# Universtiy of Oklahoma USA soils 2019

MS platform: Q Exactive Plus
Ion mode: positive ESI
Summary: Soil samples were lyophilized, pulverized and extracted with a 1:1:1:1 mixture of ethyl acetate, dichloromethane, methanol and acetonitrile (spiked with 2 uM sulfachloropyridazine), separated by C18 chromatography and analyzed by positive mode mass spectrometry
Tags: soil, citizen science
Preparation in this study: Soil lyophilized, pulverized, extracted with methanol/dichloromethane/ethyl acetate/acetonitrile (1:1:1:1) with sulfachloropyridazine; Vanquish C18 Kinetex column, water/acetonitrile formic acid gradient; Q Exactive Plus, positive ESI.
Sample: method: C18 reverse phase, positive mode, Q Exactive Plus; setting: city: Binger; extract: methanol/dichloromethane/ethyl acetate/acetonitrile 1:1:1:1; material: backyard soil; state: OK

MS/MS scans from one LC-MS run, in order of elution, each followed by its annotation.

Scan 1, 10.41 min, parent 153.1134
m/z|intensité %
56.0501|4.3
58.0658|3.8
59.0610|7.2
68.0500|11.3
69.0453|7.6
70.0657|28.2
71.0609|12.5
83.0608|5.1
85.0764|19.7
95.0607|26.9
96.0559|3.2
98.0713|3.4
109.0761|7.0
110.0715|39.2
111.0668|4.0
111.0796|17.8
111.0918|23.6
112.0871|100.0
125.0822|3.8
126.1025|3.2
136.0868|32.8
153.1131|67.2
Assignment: Ion formula C7H13N4+; adduct and structure open. (p = 1.00).
Assigned peaks: m/z 153.1131 C7H13N4+ precursor; m/z 136.0868 C7H10N3+; m/z 112.0871 C5H10N3+; m/z 111.0918 C6H11N2+; m/z 111.0668 C4H7N4+; m/z 110.0715 C5H8N3+; m/z 109.0761 C6H9N2+; m/z 95.0607 C5H7N2+; m/z 85.0764 C4H9N2+; m/z 83.0608 C4H7N2+; m/z 71.0609 C3H7N2+; m/z 70.0657 C4H8N+; m/z 69.0453 C3H5N2+; m/z 68.0500 C4H6N+; m/z 59.0610 C2H7N2+; m/z 56.0501 C3H6N+

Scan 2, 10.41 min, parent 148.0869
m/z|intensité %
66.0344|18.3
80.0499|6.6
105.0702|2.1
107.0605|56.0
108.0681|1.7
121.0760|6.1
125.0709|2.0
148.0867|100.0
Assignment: Ion formula C8H10N3+; adduct and structure open. (p = 1.00).
Assigned peaks: m/z 148.0867 C8H10N3+ precursor; m/z 121.0760 C7H9N2+; m/z 107.0605 C6H7N2+; m/z 80.0499 C5H6N+; m/z 66.0344 C4H4N+

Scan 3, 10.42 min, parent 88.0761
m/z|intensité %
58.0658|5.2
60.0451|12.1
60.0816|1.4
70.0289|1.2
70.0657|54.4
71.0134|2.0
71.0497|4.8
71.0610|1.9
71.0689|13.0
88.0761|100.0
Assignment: C4H10NO+; most likely C4H9NO as [M+H]+. No structure assigned. (p = 0.98).
Possible structures for C4H9NO [M+H]+ (probability): 2-(1-Aziridinyl)ethanol, OCCN1CC1 0.09; pyrrolidin-3-ol, OC1CCNC1 0.04; none of these 0.87
Assigned peaks: m/z 88.0761 C4H10NO+ precursor; m/z 71.0497 C4H7O+; m/z 70.0657 C4H8N+; m/z 60.0451 C2H6NO+; m/z 58.0658 C3H8N+

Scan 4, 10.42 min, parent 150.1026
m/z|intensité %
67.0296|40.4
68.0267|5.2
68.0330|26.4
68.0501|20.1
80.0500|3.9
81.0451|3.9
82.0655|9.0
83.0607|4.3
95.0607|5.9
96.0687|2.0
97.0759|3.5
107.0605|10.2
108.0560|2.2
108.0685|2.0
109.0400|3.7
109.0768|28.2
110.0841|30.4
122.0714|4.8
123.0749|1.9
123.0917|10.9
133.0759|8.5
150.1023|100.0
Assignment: Ion formula C8H12N3+; adduct and structure open. (p = 0.97).
Assigned peaks: m/z 150.1023 C8H12N3+ precursor; m/z 133.0759 C8H9N2+; m/z 123.0917 C7H11N2+; m/z 122.0714 C6H8N3+; m/z 109.0768 C6H9N2+; m/z 108.0560 C5H6N3+; m/z 107.0605 C6H7N2+; m/z 97.0759 C5H9N2+; m/z 95.0607 C5H7N2+; m/z 83.0607 C4H7N2+; m/z 82.0655 C5H8N+; m/z 81.0451 C4H5N2+; m/z 80.0500 C5H6N+; m/z 68.0501 C4H6N+; m/z 67.0296 C3H3N2+

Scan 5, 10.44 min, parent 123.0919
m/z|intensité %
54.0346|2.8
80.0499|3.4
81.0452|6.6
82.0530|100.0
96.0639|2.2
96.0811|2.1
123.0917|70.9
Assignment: Ion formula C7H11N2+; adduct and structure open. (p = 1.00).
Assigned peaks: m/z 123.0917 C7H11N2+ precursor; m/z 81.0452 C4H5N2+

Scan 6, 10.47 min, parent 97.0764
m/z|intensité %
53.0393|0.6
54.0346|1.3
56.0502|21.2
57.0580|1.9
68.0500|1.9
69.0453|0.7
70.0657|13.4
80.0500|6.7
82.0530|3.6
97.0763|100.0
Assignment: Ion formula C5H9N2+; adduct and structure open. (p = 1.00).
Assigned peaks: m/z 97.0763 C5H9N2+ precursor; m/z 80.0500 C5H6N+; m/z 70.0657 C4H8N+; m/z 68.0500 C4H6N+; m/z 56.0502 C3H6N+; m/z 54.0346 C3H4N+

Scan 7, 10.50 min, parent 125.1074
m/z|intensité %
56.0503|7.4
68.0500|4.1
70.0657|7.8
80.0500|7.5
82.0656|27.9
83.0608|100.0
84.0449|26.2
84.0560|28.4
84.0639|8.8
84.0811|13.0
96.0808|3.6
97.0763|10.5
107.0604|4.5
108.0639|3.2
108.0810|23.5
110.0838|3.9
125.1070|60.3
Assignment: Ion formula C7H13N2+; adduct and structure open. (p = 0.98).
Assigned peaks: m/z 125.1070 C7H13N2+ precursor; m/z 108.0810 C7H10N+; m/z 97.0763 C5H9N2+; m/z 84.0811 C5H10N+; m/z 83.0608 C4H7N2+; m/z 82.0656 C5H8N+; m/z 80.0500 C5H6N+; m/z 70.0657 C4H8N+; m/z 68.0500 C4H6N+; m/z 56.0503 C3H6N+

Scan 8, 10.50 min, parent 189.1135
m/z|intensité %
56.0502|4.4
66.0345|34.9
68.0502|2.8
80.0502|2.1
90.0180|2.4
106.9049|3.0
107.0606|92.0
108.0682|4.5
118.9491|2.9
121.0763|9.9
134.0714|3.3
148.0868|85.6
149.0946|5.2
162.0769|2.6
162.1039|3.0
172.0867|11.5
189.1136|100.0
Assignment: Ion formula C10H13N4+; adduct and structure open. (p = 0.99).
Assigned peaks: m/z 189.1136 C10H13N4+ precursor; m/z 172.0867 C10H10N3+; m/z 148.0868 C8H10N3+; m/z 121.0763 C7H9N2+; m/z 107.0606 C6H7N2+; m/z 66.0345 C4H4N+; m/z 56.0502 C3H6N+

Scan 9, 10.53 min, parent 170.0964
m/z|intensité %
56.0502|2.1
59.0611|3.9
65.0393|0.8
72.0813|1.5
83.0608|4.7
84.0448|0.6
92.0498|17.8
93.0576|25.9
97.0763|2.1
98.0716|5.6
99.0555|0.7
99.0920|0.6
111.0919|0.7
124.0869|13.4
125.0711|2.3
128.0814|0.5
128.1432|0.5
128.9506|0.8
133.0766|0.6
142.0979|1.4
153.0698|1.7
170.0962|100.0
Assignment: Ion formula C12H12N+; adduct and structure open. Likely class: Benzene and substituted derivatives. (p = 1.00).
Assigned peaks: m/z 170.0962 C12H12N+ precursor; m/z 153.0698 C12H9+; m/z 93.0576 C6H7N+•; m/z 92.0498 C6H6N+; m/z 56.0502 C3H6N+

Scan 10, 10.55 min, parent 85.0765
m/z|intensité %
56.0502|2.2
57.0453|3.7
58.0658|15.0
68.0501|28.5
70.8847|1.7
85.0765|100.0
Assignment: Ion formula C4H9N2+; adduct and structure open. (p = 1.00).
Possible structures for C4H8N2 [M+H]+ (probability): 4-aminobutanenitrile, N#CCCCN 0.23; 3,4-dihydro-2H-pyrrol-5-amine, NC1=NCCC1 0.04; none of these 0.73
Assigned peaks: m/z 85.0765 C4H9N2+ precursor; m/z 68.0501 C4H6N+; m/z 58.0658 C3H8N+; m/z 57.0453 C2H5N2+; m/z 56.0502 C3H6N+

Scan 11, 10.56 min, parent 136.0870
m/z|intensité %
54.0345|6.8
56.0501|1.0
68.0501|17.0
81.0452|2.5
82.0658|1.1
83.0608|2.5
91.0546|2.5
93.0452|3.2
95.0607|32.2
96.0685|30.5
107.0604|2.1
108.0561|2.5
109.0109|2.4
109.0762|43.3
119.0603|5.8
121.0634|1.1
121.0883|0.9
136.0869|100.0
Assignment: Ion formula C7H10N3+; adduct and structure open. (p = 1.00).
Assigned peaks: m/z 136.0869 C7H10N3+ precursor; m/z 119.0603 C7H7N2+; m/z 109.0762 C6H9N2+; m/z 108.0561 C5H6N3+; m/z 107.0604 C6H7N2+; m/z 95.0607 C5H7N2+; m/z 93.0452 C5H5N2+; m/z 83.0608 C4H7N2+; m/z 81.0452 C4H5N2+; m/z 68.0501 C4H6N+; m/z 54.0345 C3H4N+

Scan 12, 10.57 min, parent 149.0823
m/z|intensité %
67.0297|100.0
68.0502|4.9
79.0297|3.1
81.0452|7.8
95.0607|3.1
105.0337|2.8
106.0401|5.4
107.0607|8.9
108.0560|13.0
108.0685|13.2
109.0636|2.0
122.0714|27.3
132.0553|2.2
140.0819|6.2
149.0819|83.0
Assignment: Ion formula C7H9N4+; adduct and structure open. (p = 1.00).
Assigned peaks: m/z 149.0819 C7H9N4+ precursor; m/z 122.0714 C6H8N3+; m/z 108.0685 C6H8N2+•; m/z 108.0560 C5H6N3+; m/z 107.0607 C6H7N2+; m/z 106.0401 C5H4N3+; m/z 81.0452 C4H5N2+; m/z 68.0502 C4H6N+; m/z 67.0297 C3H3N2+

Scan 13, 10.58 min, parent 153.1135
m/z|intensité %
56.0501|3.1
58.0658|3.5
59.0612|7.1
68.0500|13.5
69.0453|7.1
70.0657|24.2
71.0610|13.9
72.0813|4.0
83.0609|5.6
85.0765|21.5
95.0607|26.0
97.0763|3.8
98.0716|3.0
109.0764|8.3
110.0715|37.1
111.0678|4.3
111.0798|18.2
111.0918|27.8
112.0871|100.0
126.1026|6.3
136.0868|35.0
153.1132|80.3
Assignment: Ion formula C7H13N4+; adduct and structure open. (p = 0.98).
Assigned peaks: m/z 153.1132 C7H13N4+ precursor; m/z 136.0868 C7H10N3+; m/z 126.1026 C6H12N3+; m/z 112.0871 C5H10N3+; m/z 111.0918 C6H11N2+; m/z 111.0678 C4H7N4+; m/z 110.0715 C5H8N3+; m/z 109.0764 C6H9N2+; m/z 95.0607 C5H7N2+; m/z 85.0765 C4H9N2+; m/z 83.0609 C4H7N2+; m/z 71.0610 C3H7N2+; m/z 70.0657 C4H8N+; m/z 69.0453 C3H5N2+; m/z 68.0500 C4H6N+; m/z 59.0612 C2H7N2+

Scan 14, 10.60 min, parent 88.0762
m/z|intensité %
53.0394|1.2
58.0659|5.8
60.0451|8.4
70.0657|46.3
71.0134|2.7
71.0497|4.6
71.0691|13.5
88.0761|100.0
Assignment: Ion formula C4H10NO+; adduct and structure open. (p = 1.00).
Assigned peaks: m/z 88.0761 C4H10NO+ precursor; m/z 71.0497 C4H7O+; m/z 70.0657 C4H8N+; m/z 60.0451 C2H6NO+; m/z 58.0659 C3H8N+

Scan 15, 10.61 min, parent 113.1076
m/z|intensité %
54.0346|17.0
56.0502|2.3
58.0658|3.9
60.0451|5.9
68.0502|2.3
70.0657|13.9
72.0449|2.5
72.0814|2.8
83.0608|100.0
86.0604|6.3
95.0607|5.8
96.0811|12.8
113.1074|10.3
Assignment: C6H13N2+; most likely C6H12N2 as [M+H]+. No structure assigned. (p = 0.96).
Assigned peaks: m/z 113.1074 C6H13N2+ precursor; m/z 96.0811 C6H10N+; m/z 83.0608 C4H7N2+; m/z 70.0657 C4H8N+; m/z 54.0346 C3H4N+

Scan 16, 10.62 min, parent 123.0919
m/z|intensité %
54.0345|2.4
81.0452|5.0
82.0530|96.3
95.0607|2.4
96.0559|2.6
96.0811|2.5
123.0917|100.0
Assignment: C7H11N2+; most likely C7H10N2 as [M+H]+. No structure assigned. (p = 0.82).
Possible structures for C7H10N2 [M+H]+ (probability): N-prop-2-enyl-1H-pyrrol-2-amine, C=CCNc1ccc[nH]1 0.26; N-prop-2-enyl-1H-pyrrol-3-amine, C=CCNc1cc[nH]c1 0.11; N-prop-2-enylpyrrol-1-amine, C=CCNn1cccc1 0.04; none of these 0.59
Assigned peaks: m/z 123.0917 C7H11N2+ precursor; m/z 81.0452 C4H5N2+

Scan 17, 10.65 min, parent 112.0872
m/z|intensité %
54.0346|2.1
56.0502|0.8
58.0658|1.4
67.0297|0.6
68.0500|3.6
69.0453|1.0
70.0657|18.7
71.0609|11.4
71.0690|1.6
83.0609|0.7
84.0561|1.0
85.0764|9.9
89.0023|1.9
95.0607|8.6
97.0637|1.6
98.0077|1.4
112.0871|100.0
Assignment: Ion formula C5H10N3+; adduct and structure open. (p = 1.00).
Assigned peaks: m/z 112.0871 C5H10N3+ precursor; m/z 95.0607 C5H7N2+; m/z 85.0764 C4H9N2+; m/z 84.0561 C3H6N3+; m/z 71.0609 C3H7N2+; m/z 70.0657 C4H8N+; m/z 69.0453 C3H5N2+; m/z 68.0500 C4H6N+; m/z 58.0658 C3H8N+; m/z 56.0502 C3H6N+; m/z 54.0346 C3H4N+

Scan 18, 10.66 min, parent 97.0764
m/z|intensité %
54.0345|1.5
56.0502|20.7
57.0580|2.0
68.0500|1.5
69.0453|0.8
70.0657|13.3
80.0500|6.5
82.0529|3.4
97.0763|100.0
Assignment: Ion formula C5H9N2+; adduct and structure open. (p = 1.00).
Assigned peaks: m/z 97.0763 C5H9N2+ precursor; m/z 80.0500 C5H6N+; m/z 70.0657 C4H8N+; m/z 68.0500 C4H6N+; m/z 56.0502 C3H6N+; m/z 54.0345 C3H4N+

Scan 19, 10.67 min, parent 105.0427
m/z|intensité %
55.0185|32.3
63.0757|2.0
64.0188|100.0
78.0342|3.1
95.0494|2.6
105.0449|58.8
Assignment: Ion formula C6H5N2+; adduct and structure open. (p = 0.91).
Assigned peaks: m/z 105.0449 C6H5N2+ precursor; m/z 64.0188 C4H2N+

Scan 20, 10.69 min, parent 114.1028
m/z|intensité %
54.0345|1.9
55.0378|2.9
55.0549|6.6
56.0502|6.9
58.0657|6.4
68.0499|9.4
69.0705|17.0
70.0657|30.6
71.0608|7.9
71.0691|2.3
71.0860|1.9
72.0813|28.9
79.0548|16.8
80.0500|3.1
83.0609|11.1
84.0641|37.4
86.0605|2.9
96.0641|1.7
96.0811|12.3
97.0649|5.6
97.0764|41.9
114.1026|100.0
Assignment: Ion formula C5H12N3+; adduct and structure open. (p = 0.99).
Assigned peaks: m/z 114.1026 C5H12N3+ precursor; m/z 97.0764 C5H9N2+; m/z 83.0609 C4H7N2+; m/z 72.0813 C4H10N+; m/z 71.0608 C3H7N2+; m/z 70.0657 C4H8N+; m/z 68.0499 C4H6N+; m/z 58.0657 C3H8N+; m/z 56.0502 C3H6N+; m/z 55.0549 C4H7+; m/z 54.0345 C3H4N+

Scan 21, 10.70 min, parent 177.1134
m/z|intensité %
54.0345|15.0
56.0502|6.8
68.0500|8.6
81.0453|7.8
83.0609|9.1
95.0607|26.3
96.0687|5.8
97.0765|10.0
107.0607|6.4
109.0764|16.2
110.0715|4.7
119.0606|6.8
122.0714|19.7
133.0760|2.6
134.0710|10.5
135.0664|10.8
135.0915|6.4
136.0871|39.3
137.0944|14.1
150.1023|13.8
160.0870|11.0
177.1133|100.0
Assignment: Ion formula C9H13N4+; adduct and structure open. (p = 1.00).
Assigned peaks: m/z 177.1133 C9H13N4+ precursor; m/z 160.0870 C9H10N3+; m/z 150.1023 C8H12N3+; m/z 137.0944 C7H11N3+•; m/z 136.0871 C7H10N3+; m/z 135.0915 C8H11N2+; m/z 135.0664 C6H7N4+; m/z 134.0710 C7H8N3+; m/z 133.0760 C8H9N2+; m/z 122.0714 C6H8N3+; m/z 119.0606 C7H7N2+; m/z 110.0715 C5H8N3+; m/z 109.0764 C6H9N2+; m/z 107.0607 C6H7N2+; m/z 97.0765 C5H9N2+; m/z 95.0607 C5H7N2+; m/z 83.0609 C4H7N2+; m/z 81.0453 C4H5N2+; m/z 68.0500 C4H6N+; m/z 56.0502 C3H6N+; m/z 54.0345 C3H4N+

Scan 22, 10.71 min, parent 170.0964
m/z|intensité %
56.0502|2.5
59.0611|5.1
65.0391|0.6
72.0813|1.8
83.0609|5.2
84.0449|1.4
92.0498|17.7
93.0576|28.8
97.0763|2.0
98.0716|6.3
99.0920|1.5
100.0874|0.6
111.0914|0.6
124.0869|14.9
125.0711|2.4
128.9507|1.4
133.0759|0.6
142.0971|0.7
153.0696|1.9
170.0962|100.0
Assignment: Ion formula C12H12N+; adduct and structure open. Likely class: Benzene and substituted derivatives. (p = 1.00).
Assigned peaks: m/z 170.0962 C12H12N+ precursor; m/z 153.0696 C12H9+; m/z 93.0576 C6H7N+•; m/z 92.0498 C6H6N+; m/z 56.0502 C3H6N+

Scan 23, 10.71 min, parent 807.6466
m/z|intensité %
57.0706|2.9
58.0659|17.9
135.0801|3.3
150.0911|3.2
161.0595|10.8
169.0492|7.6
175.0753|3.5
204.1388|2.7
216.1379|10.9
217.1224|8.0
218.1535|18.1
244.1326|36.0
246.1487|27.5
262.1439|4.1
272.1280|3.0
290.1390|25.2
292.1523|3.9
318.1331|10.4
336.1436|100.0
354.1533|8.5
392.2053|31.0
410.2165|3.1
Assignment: No annotation.

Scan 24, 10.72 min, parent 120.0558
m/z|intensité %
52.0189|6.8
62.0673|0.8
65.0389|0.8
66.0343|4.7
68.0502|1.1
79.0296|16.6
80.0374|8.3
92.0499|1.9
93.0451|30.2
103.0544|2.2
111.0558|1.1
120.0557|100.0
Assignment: Ion formula C6H6N3+; adduct and structure open. (p = 1.00).
Assigned peaks: m/z 120.0557 C6H6N3+ precursor; m/z 93.0451 C5H5N2+; m/z 80.0374 C4H4N2+•; m/z 79.0296 C4H3N2+; m/z 66.0343 C4H4N+; m/z 52.0189 C3H2N+

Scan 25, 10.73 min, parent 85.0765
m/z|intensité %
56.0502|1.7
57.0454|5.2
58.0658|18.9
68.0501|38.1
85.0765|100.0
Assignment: Ion formula C4H9N2+; adduct and structure open. (p = 1.00).
Possible structures for C4H8N2 [M+H]+ (probability): 4-aminobutanenitrile, N#CCCCN 0.23; 3,4-dihydro-2H-pyrrol-5-amine, NC1=NCCC1 0.04; none of these 0.73
Assigned peaks: m/z 85.0765 C4H9N2+ precursor; m/z 68.0501 C4H6N+; m/z 58.0658 C3H8N+; m/z 57.0454 C2H5N2+; m/z 56.0502 C3H6N+
